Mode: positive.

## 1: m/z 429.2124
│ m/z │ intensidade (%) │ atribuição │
│ 69.0700 │ 4 │ C5H9+ │
│ 81.0698 │ 8 │ C6H9+ │
│ 85.0284 │ 6 │ C4H5O2+ │
│ 97.0647 │ 5 │ C6H9O+ │
│ 103.0761 │ 4 │ C5H11O2+ │
│ 105.0698 │ 4 │ C8H9+ │
│ 107.0491 │ 7 │ C7H7O+ │
│ 111.0803 │ 12 │ C7H11O+ │
│ 119.0857 │ 6 │ C9H11+ │
│ 131.0339 │ 5 │ C5H7O4+ │
│ 137.9364 │ 4 │  │
│ 141.0183 │ 6 │ C6H5O4+ │
│ 147.1169 │ 6 │ C11H15+ │
│ 159.1163 │ 10 │ C12H15+ │
│ 165.0912 │ 5 │ C10H13O2+ │
│ 171.0803 │ 8 │ C12H11O+ │
│ 177.1274 │ 100 │ C12H17O+ │
│ 178.2147 │ 7 │  │
│ 199.1483 │ 6 │ C15H19+ │
│ 205.1589 │ 5 │ C14H21O+ │
│ 217.1586 │ 10 │ C15H21O+ │
│ 235.1693 │ 80 │ C15H23O2+ │
│ 239.2606 │ 5 │  │
│ 253.1415 │ 22 │  │
│ 253.1809 │ 5 │ C15H25O3+ │
│ 299.6717 │ 4 │  │
│ 325.7274 │ 4 │  │
│ 411.7992 │ 4 │  │
Ion C21H33O9+, likely [M+H]+ of C21H32O9; structure open. Confidence 0.92. CE 40.

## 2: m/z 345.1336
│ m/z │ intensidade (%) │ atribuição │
│ 89.0597 │ 8 │ C4H9O2+ │
│ 99.0076 │ 8 │ C4H3O3+ │
│ 117.0700 │ 14 │ C9H9+ │
│ 129.0699 │ 8 │ C10H9+ │
│ 131.0856 │ 5 │ C10H11+ │
│ 143.0853 │ 5 │ C11H11+ │
│ 155.0856 │ 7 │ C12H11+ │
│ 159.1169 │ 100 │ C12H15+ │
│ 171.1169 │ 9 │ C13H15+ │
│ 183.1169 │ 5 │ C14H15+ │
│ 199.1118 │ 22 │ C14H15O+ │
│ 207.1170 │ 6 │ C16H15+ │
│ 211.0757 │ 4 │ C14H11O2+ │
│ 211.1118 │ 5 │ C15H15O+ │
│ 225.1274 │ 6 │ C16H17O+ │
│ 226.0629 │ 6 │  │
│ 227.1068 │ 7 │ C15H15O2+ │
│ 235.1123 │ 4 │ C17H15O+ │
│ 244.1100 │ 5 │  │
│ 253.1225 │ 7 │ C17H17O2+ │
│ 281.1169 │ 5 │ C18H17O3+ │
Ion formula C19H21O6+; adduct and structure open. Confidence 0.99. CE 40.

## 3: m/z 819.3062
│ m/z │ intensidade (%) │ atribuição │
│ 109.0034 │ 4 │  │
│ 252.9327 │ 5 │  │
│ 287.1249 │ 8 │ C15H20NaO4+ │
│ 296.9975 │ 5 │  │
│ 301.8762 │ 4 │  │
│ 361.1140 │ 15 │ C15H21O10+ │
│ 403.1346 │ 5 │ C28H19O3+ │
│ 420.0824 │ 7 │  │
│ 421.0812 │ 18 │ C10H22NaO16+ │
│ 421.1474 │ 100 │ C19H26NaO9+ │
│ 731.0717 │ 4 │  │
Ion C38H52NaO18+, likely [2M+Na]+ of C19H26O9; structure open. This ion alone may not settle the call. Confidence 0.90. CE 20.

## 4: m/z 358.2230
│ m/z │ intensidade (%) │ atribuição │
│ 55.0543 │ 5 │ C4H7+ │
│ 60.0809 │ 15 │ C3H10N+ │
│ 67.0543 │ 6 │ C5H7+ │
│ 85.0287 │ 100 │ C4H5O2+ │
│ 91.0546 │ 7 │ C7H7+ │
│ 105.0702 │ 5 │ C8H9+ │
│ 109.1015 │ 21 │ C8H13+ │
│ 119.0858 │ 49 │ C9H11+ │
│ 123.1171 │ 6 │ C9H15+ │
│ 133.1013 │ 26 │ C10H13+ │
│ 135.1168 │ 5 │ C10H15+ │
│ 137.0960 │ 9 │ C9H13O+ │
│ 144.1019 │ 6 │ C7H14NO2+ │
│ 148.0041 │ 4 │  │
│ 151.1120 │ 10 │ C10H15O+ │
│ 158.1267 │ 5 │  │
│ 179.1069 │ 35 │ C11H15O2+ │
│ 191.0651 │ 5 │  │
│ 197.1178 │ 5 │ C11H17O3+ │
│ 215.1278 │ 5 │ C11H19O4+ │
│ 281.1387 │ 8 │ C15H21O5+ │
│ 323.1471 │ 4 │  │
acylcarnitine; CAR 11:2;O2; C18H31NO6; [M+H]+. The places of the oxygens and of any double bond are not determined. CE 40.

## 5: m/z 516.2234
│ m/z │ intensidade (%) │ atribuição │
│ 213.0911 │ 100 │ C14H13O2+ │
│ 340.1908 │ 24 │ C21H26NO3+ │
Ion formula C27H34NO9+; adduct and structure open. Confidence 0.94. CE 50.

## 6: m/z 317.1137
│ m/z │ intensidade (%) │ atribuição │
│ 170.0603 │ 100 │ C11H8NO+ │
Ion C16H17N2O5+, likely [M+H]+ of C16H16N2O5; structure open. Confidence 0.85. CE 40.
Possible structures for C16H16N2O5 [M+H]+ (probability): O=C(O)CCC(NC(=O)C=Cc1c[nH]c2ccccc12)C(=O)O (in silico) 12% | O=C(O)CCC(NC(=O)C=Cc1cc2ccccc2[nH]1)C(=O)O (in silico) 5% | something else 83%

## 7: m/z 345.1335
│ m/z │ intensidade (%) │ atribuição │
│ 85.0285 │ 5 │ C4H5O2+ │
│ 89.0599 │ 12 │ C4H9O2+ │
│ 90.0632 │ 4 │  │
│ 99.0077 │ 7 │ C4H3O3+ │
│ 133.0860 │ 4 │ C6H13O3+ │
│ 147.1168 │ 4 │ C11H15+ │
│ 159.1169 │ 100 │ C12H15+ │
│ 171.1169 │ 7 │ C13H15+ │
│ 199.1118 │ 21 │ C14H15O+ │
│ 201.1276 │ 4 │ C14H17O+ │
│ 213.1278 │ 5 │ C15H17O+ │
│ 225.1273 │ 5 │ C16H17O+ │
│ 227.1065 │ 18 │ C15H15O2+ │
│ 244.1099 │ 6 │  │
│ 253.1225 │ 11 │ C17H17O2+ │
│ 281.1172 │ 16 │ C18H17O3+ │
│ 303.1121 │ 4 │  │
│ 345.1308 │ 9 │ precursor │
Ion formula C19H21O6+; adduct and structure open. Confidence 0.99. CE 30.

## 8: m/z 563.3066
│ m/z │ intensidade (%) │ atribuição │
│ 151.0481 │ 5 │ C5H8N2NaO2+ │
│ 152.0319 │ 5 │ C5H7NNaO3+ │
│ 169.0586 │ 10 │ C5H10N2NaO3+ │
│ 178.2279 │ 11 │  │
│ 267.1560 │ 14 │ C10H23N2O6+ │
│ 276.1217 │ 13 │ C13H19NNaO4+ │
│ 285.1664 │ 5 │ C10H25N2O7+ │
│ 293.1478 │ 100 │ C13H22N2NaO4+ │
│ 309.1665 │ 6 │ C12H25N2O7+ │
│ 335.1819 │ 23 │ C14H27N2O7+ │
│ 391.2444 │ 7 │ C18H35N2O7+ │
Ion formula C26H44N4NaO8+; adduct and structure open. Class: Carboxylic acids and derivatives. Confidence 0.99. CE 40.

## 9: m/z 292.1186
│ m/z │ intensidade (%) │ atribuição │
│ 151.0481 │ 5 │  │
│ 169.0584 │ 6 │  │
│ 203.0708 │ 100 │ C12H11O3+ │
│ 292.1185 │ 4 │ precursor │
Tentative composition C15H18NO5+. Confidence 0.71. CE 25.

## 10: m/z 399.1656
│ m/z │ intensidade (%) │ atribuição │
│ 55.0542 │ 12 │ C4H7+ │
│ 56.9649 │ 9 │  │
│ 85.0285 │ 5 │ C4H5O2+ │
│ 91.0544 │ 10 │ C7H7+ │
│ 105.0698 │ 6 │ C8H9+ │
│ 116.9861 │ 5 │  │
│ 117.0698 │ 18 │ C9H9+ │
│ 119.0855 │ 9 │ C9H11+ │
│ 141.0182 │ 10 │ C6H5O4+ │
│ 159.0807 │ 6 │ C11H11O+ │
│ 159.1170 │ 100 │ C12H15+ │
│ 223.0605 │ 5 │ C11H11O5+ │
│ 288.9271 │ 6 │  │
│ 307.8999 │ 5 │  │
│ 367.6583 │ 5 │  │
│ 391.2659 │ 5 │  │
Ion C19H27O9+, likely [M+H]+ of C19H26O9; structure open. Confidence 0.95. CE 50.

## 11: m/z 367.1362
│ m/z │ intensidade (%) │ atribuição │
│ 57.0700 │ 1 │ C4H9+ │
│ 153.9995 │ 1 │ C3H8NO2S2+ │
│ 177.1277 │ 3 │ C12H17O+ │
│ 191.1066 │ 1 │ C12H15O2+ │
│ 196.1335 │ 1 │ C11H18NO2+ │
│ 214.1442 │ 2 │ C11H20NO3+ │
│ 241.0315 │ 15 │ C6H13N2O4S2+ │
│ 246.1162 │ 16 │ C11H20NO3S+ │
│ 248.1318 │ 1 │ C11H22NO3S+ │
│ 253.1072 │ 1 │  │
│ 282.0982 │ 3 │  │
│ 293.0601 │ 1 │  │
│ 300.1084 │ 2 │  │
│ 311.0709 │ 4 │  │
│ 321.1299 │ 2 │ C13H25N2O3S2+ │
│ 325.0272 │ 2 │  │
│ 329.0813 │ 1 │  │
│ 339.0913 │ 1 │  │
│ 349.0125 │ 1 │  │
│ 349.1277 │ 1 │  │
│ 349.1648 │ 1 │  │
│ 367.1360 │ 100 │ precursor │
Ion C14H27N2O5S2+, likely [M+H]+ of C14H26N2O5S2; structure open. Class: Carboxylic acids and derivatives. Confidence 0.99. CE 10.
Possible structures for C14H26N2O5S2 [M+H]+ (probability): CCCCCCCC(=O)NC(CSSCC(N)C(=O)O)C(=O)O 35% | CCCCCCCC(=O)OC(=O)C(N)CSSCC(N)C(=O)O 8% | something else 57%

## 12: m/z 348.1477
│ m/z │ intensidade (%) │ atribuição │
│ 81.0698 │ 13 │ C6H9+ │
│ 88.0392 │ 9 │ C3H6NO2+ │
│ 93.0697 │ 9 │ C7H9+ │
│ 95.0855 │ 8 │ C7H11+ │
│ 97.0648 │ 6 │ C6H9O+ │
│ 102.0912 │ 7 │ C5H12NO+ │
│ 107.0492 │ 18 │ C7H7O+ │
│ 119.0855 │ 7 │ C9H11+ │
│ 121.1010 │ 9 │ C9H13+ │
│ 131.0855 │ 10 │ C10H11+ │
│ 135.1166 │ 7 │ C10H15+ │
│ 145.1013 │ 21 │ C11H13+ │
│ 147.0803 │ 7 │ C10H11O+ │
│ 149.0707 │ 7 │  │
│ 149.0958 │ 7 │ C10H13O+ │
│ 155.0856 │ 8 │ C12H11+ │
│ 163.1119 │ 15 │ C11H15O+ │
│ 173.0960 │ 22 │ C12H13O+ │
│ 181.0685 │ 14 │ C10H13OS+ │
│ 182.0314 │ 17 │  │
│ 183.0387 │ 11 │  │
│ 191.1069 │ 25 │ C12H15O2+ │
│ 200.0178 │ 7 │  │
│ 205.0677 │ 6 │ C12H13OS+ │
│ 224.1104 │ 39 │ C12H18NOS+ │
│ 242.1210 │ 100 │ C12H20NO2S+ │
│ 270.1158 │ 10 │ C13H20NO3S+ │
│ 288.1262 │ 25 │ C13H22NO4S+ │
Ion C15H26NO6S+, likely [M+H]+ of C15H25NO6S; structure open. Confidence 0.94. CE 40.

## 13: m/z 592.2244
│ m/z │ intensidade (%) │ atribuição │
│ 177.1275 │ 43 │ C12H17O+ │
│ 204.0869 │ 19 │ C8H14NO5+ │
│ 205.1219 │ 6 │ C13H17O2+ │
│ 211.1888 │ 4 │  │
│ 223.1330 │ 100 │ C13H19O3+ │
│ 335.1493 │ 8 │ C18H23O6+ │
│ 363.1444 │ 30 │ C19H23O7+ │
│ 381.1548 │ 75 │ C19H25O8+ │
│ 397.3471 │ 4 │  │
│ 399.1651 │ 9 │ C19H27O9+ │
│ 416.1913 │ 13 │ C19H30NO9+ │
│ 592.2239 │ 70 │ precursor │
Ion C25H38NO15+, likely [M+NH4]+ of C25H34O15; structure open. Confidence 0.97. CE 10.

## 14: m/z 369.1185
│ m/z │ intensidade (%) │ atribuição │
│ 141.0184 │ 10 │ C6H5O4+ │
│ 159.1170 │ 5 │ C12H15+ │
│ 193.0861 │ 100 │ C11H13O3+ │
│ 193.1215 │ 5 │  │
│ 211.0966 │ 28 │ C11H15O4+ │
│ 277.1075 │ 7 │ C15H17O5+ │
│ 341.0877 │ 4 │ C15H17O9+ │
│ 351.1082 │ 6 │ C17H19O8+ │
│ 369.1190 │ 65 │ precursor │
Ion formula C17H21O9+; adduct and structure open. Confidence 0.97. CE 10.
Possible structures for C17H22O10 [M+H-H2O]+ (probability): 3,5-Dihydroxyphenylvaleric acid glucuronide, O=C(O)CCCCc1cc(O)cc(OC2OC(C(=O)O)C(O)C(O)C2O)c1 6% | 5-(3',5'-dihydroxyphenyl)-valeric acid-O-glucuronide, O=C(CCCCc1cc(O)cc(O)c1)OC1OC(C(=O)O)C(O)C(O)C1O 4% | something else 90%

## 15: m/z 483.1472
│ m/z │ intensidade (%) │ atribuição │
│ 307.0838 │ 5 │  │
│ 307.1150 │ 100 │ C14H20NaO6+ │
│ 308.1182 │ 10 │  │
│ 423.1327 │ 10 │  │
│ 483.1476 │ 82 │ precursor │
Ion formula C20H28NaO12+; adduct and structure open. Confidence 0.97. CE 10.

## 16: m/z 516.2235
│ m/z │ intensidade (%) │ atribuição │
│ 153.0700 │ 6 │ C12H9+ │
│ 181.0650 │ 11 │ C13H9O+ │
│ 213.0912 │ 100 │ C14H13O2+ │
│ 340.1912 │ 4 │ C21H26NO3+ │
Ion formula C27H34NO9+; adduct and structure open. Confidence 0.94. CE 60.

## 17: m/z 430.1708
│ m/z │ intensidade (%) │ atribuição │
│ 136.0482 │ 8 │  │
│ 141.0181 │ 12 │ C6H5O4+ │
│ 173.0960 │ 13 │ C12H13O+ │
│ 191.1068 │ 95 │ C12H15O2+ │
│ 219.1018 │ 76 │ C13H15O3+ │
│ 236.1732 │ 5 │  │
│ 237.1123 │ 42 │ C13H17O4+ │
│ 254.0632 │ 7 │  │
│ 254.1440 │ 6 │  │
│ 255.1232 │ 17 │ C13H19O5+ │
│ 349.1288 │ 15 │ C18H21O7+ │
│ 352.0278 │ 13 │  │
│ 359.1121 │ 6 │ C19H19O7+ │
│ 369.9944 │ 12 │  │
│ 371.0441 │ 9 │  │
│ 377.1233 │ 100 │ C19H21O8+ │
│ 388.0041 │ 10 │  │
│ 388.9649 │ 50 │  │
│ 389.9629 │ 12 │  │
│ 394.0497 │ 9 │  │
│ 395.1336 │ 16 │ C19H23O9+ │
│ 406.9761 │ 5 │  │
│ 412.1610 │ 6 │ C19H26NO9+ │
│ 430.1729 │ 40 │ precursor │
Ion C19H28NO10+, likely [M+NH4]+ of C19H24O10; structure open. Confidence 0.95. CE 15.

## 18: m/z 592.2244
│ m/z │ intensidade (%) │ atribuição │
│ 141.0185 │ 8 │ C6H5O4+ │
│ 159.0291 │ 6 │ C6H7O5+ │
│ 177.1277 │ 100 │ C12H17O+ │
│ 204.0868 │ 4 │ C8H14NO5+ │
│ 205.1227 │ 13 │ C13H17O2+ │
│ 223.1331 │ 71 │ C13H19O3+ │
│ 335.1492 │ 19 │ C18H23O6+ │
│ 363.1441 │ 14 │ C19H23O7+ │
│ 381.1550 │ 10 │ C19H25O8+ │
Ion C25H38NO15+, likely [M+NH4]+ of C25H34O15; structure open. Confidence 0.98. CE 20.

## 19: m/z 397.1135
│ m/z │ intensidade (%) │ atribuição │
│ 56.9650 │ 15 │  │
│ 85.0283 │ 6 │ C4H5O2+ │
│ 91.0544 │ 12 │ C7H7+ │
│ 105.0698 │ 6 │ C8H9+ │
│ 111.0442 │ 100 │ C6H7O2+ │
│ 115.0541 │ 6 │ C9H7+ │
│ 116.9663 │ 18 │  │
│ 117.0700 │ 17 │ C9H9+ │
│ 128.0619 │ 5 │  │
│ 129.0698 │ 5 │ C10H9+ │
│ 139.0389 │ 20 │ C7H7O3+ │
│ 140.9658 │ 7 │  │
│ 152.9658 │ 4 │  │
│ 234.0199 │ 4 │  │
Tentative composition C18H21O10+. Confidence 0.57. CE 80.

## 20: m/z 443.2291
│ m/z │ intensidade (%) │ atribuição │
│ 60.0558 │ 10 │  │
│ 72.0809 │ 81 │ C4H10N+ │
│ 97.0762 │ 19 │ C5H9N2+ │
│ 107.0493 │ 25 │ C7H7O+ │
│ 114.1027 │ 70 │ C5H12N3+ │
│ 131.1292 │ 11 │ C5H15N4+ │
│ 147.0442 │ 6 │ C9H7O2+ │
│ 159.1170 │ 7 │ C12H15+ │
│ 173.0600 │ 5 │ C11H9O2+ │
│ 189.0546 │ 4 │ C11H9O3+ │
│ 225.0910 │ 100 │ C15H13O2+ │
│ 249.0911 │ 6 │ C17H13O2+ │
│ 253.0859 │ 9 │ C16H13O3+ │
│ 260.1281 │ 9 │ C15H18NO3+ │
│ 267.1017 │ 30 │ C17H15O3+ │
│ 285.1126 │ 6 │ C17H17O4+ │
Ion C23H31N4O5+, likely [M+H]+ of C23H30N4O5; structure open. Confidence 0.94. CE 50.

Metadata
Source given for the study: Homo sapiens
Data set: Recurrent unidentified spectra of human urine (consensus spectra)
